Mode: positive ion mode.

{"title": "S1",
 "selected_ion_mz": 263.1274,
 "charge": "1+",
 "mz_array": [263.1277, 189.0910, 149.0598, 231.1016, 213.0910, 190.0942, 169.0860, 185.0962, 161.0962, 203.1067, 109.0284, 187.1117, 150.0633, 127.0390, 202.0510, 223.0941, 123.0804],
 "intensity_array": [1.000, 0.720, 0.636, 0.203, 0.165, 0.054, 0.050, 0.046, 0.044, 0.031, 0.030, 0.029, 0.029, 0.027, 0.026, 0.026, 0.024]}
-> Likely formula C15H18O4 ([M+H]+, ion C15H19O4+). RT = 5.1 min.
Annotated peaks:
- m/z 263.1277 precursor
- m/z 231.1016 C14H15O3+ loss of CH4O
- m/z 213.0910 C14H13O2+ loss of CH6O2
- m/z 203.1067 C13H15O2+ loss of C2H4O2
- m/z 189.0910 C12H13O2+ loss of C3H6O2
- m/z 187.1117 C13H15O+ loss of C2H4O3
- m/z 185.0962 C13H13O+ loss of C2H6O3
- m/z 169.0860 C9H13O3+ loss of C6H6O
- m/z 161.0962 C11H13O+ loss of C4H6O3
- m/z 149.0598 C9H9O2+ loss of C6H10O2
- m/z 109.0284 C6H5O2+ loss of C9H14O2

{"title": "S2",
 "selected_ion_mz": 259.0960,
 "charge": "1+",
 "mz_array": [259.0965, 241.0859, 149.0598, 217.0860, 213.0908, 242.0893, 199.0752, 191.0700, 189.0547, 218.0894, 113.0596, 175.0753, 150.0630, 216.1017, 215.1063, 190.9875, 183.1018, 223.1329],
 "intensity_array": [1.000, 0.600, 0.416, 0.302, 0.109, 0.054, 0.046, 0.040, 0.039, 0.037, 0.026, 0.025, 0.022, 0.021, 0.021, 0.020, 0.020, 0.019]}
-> The ion is C15H15O4+. RT = 5.1 min.
Annotated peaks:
- m/z 259.0965 precursor
- m/z 241.0859 C15H13O3+ loss of H2O
- m/z 217.0860 C13H13O3+ loss of C2H2O
- m/z 213.0908 C14H13O2+ loss of CH2O2
- m/z 199.0752 C13H11O2+ loss of C2H4O2
- m/z 191.0700 C11H11O3+ loss of C4H4O
- m/z 189.0547 C11H9O3+ loss of C4H6O
- m/z 175.0753 C11H11O2+ loss of C4H4O2
- m/z 149.0598 C9H9O2+ loss of C6H6O2
- m/z 113.0596 C6H9O2+ loss of C9H6O2

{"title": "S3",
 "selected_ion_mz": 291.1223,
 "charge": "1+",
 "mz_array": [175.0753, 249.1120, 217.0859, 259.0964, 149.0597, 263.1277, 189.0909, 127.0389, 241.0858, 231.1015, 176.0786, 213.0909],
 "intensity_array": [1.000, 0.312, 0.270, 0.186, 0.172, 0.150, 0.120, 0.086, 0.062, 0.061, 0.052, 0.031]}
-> The ion is C16H19O5+. RT = 5.2 min.
Annotated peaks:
- m/z 263.1277 C15H19O4+ loss of CO
- m/z 259.0964 C15H15O4+ loss of CH4O
- m/z 249.1120 C14H17O4+ loss of C2H2O
- m/z 241.0858 C15H13O3+ loss of CH6O2
- m/z 231.1015 C14H15O3+ loss of C2H4O2
- m/z 217.0859 C13H13O3+ loss of C3H6O2
- m/z 189.0909 C12H13O2+ loss of C4H6O3
- m/z 175.0753 C11H11O2+ loss of C5H8O3
- m/z 149.0597 C9H9O2+ loss of C7H10O3
- m/z 127.0389 C6H7O3+ loss of C10H12O2

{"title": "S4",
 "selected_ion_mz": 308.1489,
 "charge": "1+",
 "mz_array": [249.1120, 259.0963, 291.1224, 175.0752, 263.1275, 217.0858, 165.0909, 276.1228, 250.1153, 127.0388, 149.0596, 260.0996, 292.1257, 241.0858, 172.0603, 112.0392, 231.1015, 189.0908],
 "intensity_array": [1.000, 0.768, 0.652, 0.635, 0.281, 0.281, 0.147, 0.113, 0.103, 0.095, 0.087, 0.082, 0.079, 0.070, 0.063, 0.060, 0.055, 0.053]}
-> Likely formula C16H21NO5 ([M+H]+, ion C16H22NO5+). RT = 5.2 min.
Annotated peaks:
- m/z 291.1224 C16H19O5+ loss of NH3
- m/z 276.1228 C15H18NO4+ loss of CH4O
- m/z 263.1275 C15H19O4+ loss of CH3NO
- m/z 259.0963 C15H15O4+ loss of CH7NO
- m/z 249.1120 C14H17O4+ loss of C2H5NO
- m/z 241.0858 C15H13O3+ loss of CH9NO2
- m/z 231.1015 C14H15O3+ loss of C2H7NO2
- m/z 217.0858 C13H13O3+ loss of C3H9NO2
- m/z 189.0908 C12H13O2+ loss of C4H9NO3
- m/z 175.0752 C11H11O2+ loss of C5H11NO3
- m/z 172.0603 C7H10NO4+ loss of C9H12O
- m/z 165.0909 C10H13O2+ loss of C6H9NO3
- m/z 149.0596 C9H9O2+ loss of C7H13NO3
- m/z 127.0388 C6H7O3+ loss of C10H15NO2
- m/z 112.0392 C5H6NO2+ loss of C11H16O3

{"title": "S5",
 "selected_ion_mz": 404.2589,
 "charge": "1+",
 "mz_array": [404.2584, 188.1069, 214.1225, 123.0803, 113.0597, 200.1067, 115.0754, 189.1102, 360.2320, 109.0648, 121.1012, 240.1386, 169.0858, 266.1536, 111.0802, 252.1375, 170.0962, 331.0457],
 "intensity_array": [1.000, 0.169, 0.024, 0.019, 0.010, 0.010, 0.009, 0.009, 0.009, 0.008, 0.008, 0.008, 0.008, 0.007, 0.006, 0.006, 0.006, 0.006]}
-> Formula only (level 4): C27H33NO2, [M+H]+. RT = 5.2 min.
Annotated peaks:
- m/z 404.2584 precursor
- m/z 360.2320 C25H30NO+ loss of C2H4O
- m/z 266.1536 C18H20NO+ loss of C9H14O
- m/z 240.1386 C16H18NO+ loss of C11H16O
- m/z 214.1225 C14H16NO+ loss of C13H18O
- m/z 200.1067 C13H14NO+
- m/z 188.1069 C12H14NO+
- m/z 123.0803 C8H11O+
- m/z 121.1012 C9H13+
- m/z 115.0754 C6H11O2+
- m/z 113.0597 C6H9O2+
- m/z 109.0648 C7H9O+

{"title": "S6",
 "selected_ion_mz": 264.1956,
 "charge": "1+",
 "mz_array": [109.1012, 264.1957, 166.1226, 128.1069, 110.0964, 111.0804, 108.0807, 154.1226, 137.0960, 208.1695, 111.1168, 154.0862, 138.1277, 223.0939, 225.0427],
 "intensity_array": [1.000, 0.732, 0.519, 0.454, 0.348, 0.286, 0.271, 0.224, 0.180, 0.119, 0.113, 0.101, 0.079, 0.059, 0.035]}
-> The ion is C16H26NO2+. RT = 5.4 min.
Annotated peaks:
- m/z 264.1957 precursor
- m/z 208.1695 C13H22NO+ loss of C3H4O
- m/z 166.1226 C10H16NO+ loss of C6H10O
- m/z 154.1226 C9H16NO+ loss of C7H10O
- m/z 154.0862 C8H12NO2+ loss of C8H14
- m/z 138.1277 C9H16N+ loss of C7H10O2
- m/z 137.0960 C9H13O+ loss of C7H13NO
- m/z 128.1069 C7H14NO+ loss of C9H12O
- m/z 111.1168 C8H15+ loss of C8H11NO2
- m/z 111.0804 C7H11O+ loss of C9H15NO
- m/z 110.0964 C7H12N+ loss of C9H14O2
- m/z 109.1012 C8H13+ loss of C8H13NO2
- m/z 108.0807 C7H10N+ loss of C9H16O2

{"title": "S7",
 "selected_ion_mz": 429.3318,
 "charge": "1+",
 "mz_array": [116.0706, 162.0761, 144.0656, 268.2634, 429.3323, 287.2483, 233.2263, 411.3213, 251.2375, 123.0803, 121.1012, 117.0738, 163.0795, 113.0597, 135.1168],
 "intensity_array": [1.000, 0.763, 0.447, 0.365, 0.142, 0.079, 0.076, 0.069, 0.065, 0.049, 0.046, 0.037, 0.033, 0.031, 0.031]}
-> Likely formula C23H44N2O5 ([M+H]+, ion C23H45N2O5+). Class: Carboxylic acids and derivatives. RT = 6.6 min.
Annotated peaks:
- m/z 429.3323 precursor
- m/z 411.3213 C23H43N2O4+ loss of H2O
- m/z 268.2634 C17H34NO+ loss of C6H11NO4
- m/z 251.2375 C17H31O+ loss of C6H14N2O4
- m/z 233.2263 C17H29+ loss of C6H16N2O5
- m/z 162.0761 C6H12NO4+
- m/z 144.0656 C6H10NO3+
- m/z 123.0803 C8H11O+
- m/z 121.1012 C9H13+
- m/z 116.0706 C5H10NO2+

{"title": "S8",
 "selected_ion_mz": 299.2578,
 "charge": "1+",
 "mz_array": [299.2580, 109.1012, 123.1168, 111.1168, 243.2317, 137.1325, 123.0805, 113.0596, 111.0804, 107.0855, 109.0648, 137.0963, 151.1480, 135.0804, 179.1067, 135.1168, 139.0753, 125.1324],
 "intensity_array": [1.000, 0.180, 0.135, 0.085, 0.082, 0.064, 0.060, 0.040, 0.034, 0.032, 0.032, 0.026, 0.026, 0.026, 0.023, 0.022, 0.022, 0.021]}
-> The ion is C18H35O3+. RT = 6.8 min.
Annotated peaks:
- m/z 299.2580 precursor
- m/z 243.2317 C15H31O2+ loss of C3H4O
- m/z 151.1480 C11H19+ loss of C7H16O3
- m/z 139.0753 C8H11O2+ loss of C10H24O
- m/z 137.1325 C10H17+ loss of C8H18O3
- m/z 137.0963 C9H13O+ loss of C9H22O2
- m/z 135.1168 C10H15+ loss of C8H20O3
- m/z 135.0804 C9H11O+ loss of C9H24O2
- m/z 125.1324 C9H17+ loss of C9H18O3
- m/z 123.1168 C9H15+ loss of C9H20O3
- m/z 123.0805 C8H11O+ loss of C10H24O2
- m/z 113.0596 C6H9O2+ loss of C12H26O
- m/z 111.1168 C8H15+ loss of C10H20O3
- m/z 111.0804 C7H11O+ loss of C11H24O2
- m/z 109.1012 C8H13+ loss of C10H22O3
- m/z 109.0648 C7H9O+ loss of C11H26O2
- m/z 107.0855 C8H11+ loss of C10H24O3

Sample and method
Source: Streptomyces sp.
Mass spectrometer: Q Exactive
Sample: time: 14 days; method: C18 reversed phase, positive mode DDA, Q Exactive; material: culture extract; medium: ISP-2 agar; extract: methanol
Project: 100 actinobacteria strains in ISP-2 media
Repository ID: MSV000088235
